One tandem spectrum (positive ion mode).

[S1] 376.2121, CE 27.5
1. 67.0551/6 "C5H7+"
2. 79.0549/14 "C6H7+"
3. 81.0706/10 "C6H9+"
4. 83.0499/9
5. 91.0548/24 "C7H7+"
6. 93.0705/22 "C7H9+"
7. 95.0496/5
8. 95.0861/5 "C7H11+"
9. 105.0703/7 "C8H9+"
10. 107.0859/11 "C8H11+"
11. 117.0701/5 "C9H9+"
12. 119.0495/17 "C8H7O+"
13. 123.0443/22 "C7H7O2+"
14. 131.0857/5
15. 133.1013/15
16. 135.1169/14
17. 136.0757/100 "C8H10NO+"
18. 147.0441/11 "C9H7O2+"
19. 149.1326/9
20. 151.1120/4
21. 159.1166/5 "C12H15+"
22. 165.0548/47 "C9H9O3+"
23. 170.0426/6
24. 177.1274/12 "C12H17O+"
25. 182.0813/89 "C9H12NO3+"
26. 330.2058/4 "C20H28NO3+"
27. 358.2010/12 "C21H28NO4+"
28. 376.2114/15 "precursor"
Annotation?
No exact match. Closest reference: 3-hydroxylauroyl tyrosine, CCCCCCCCCC(O)CC(=O)NC(Cc1ccc(O)cc1)C(=O)O ([M+H]+ 380.2431), shifted by -4.0313 (-H4). Likely C21H29NO5, observed as [M+H]+. Probably four fewer hydrogens (two more double bonds or rings); the site is not known. Treat the relationship as a lead only. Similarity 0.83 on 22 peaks.

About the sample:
Source given for the study: Sagittaria trifolia
Mass spectrometer: Q Exactive
Project: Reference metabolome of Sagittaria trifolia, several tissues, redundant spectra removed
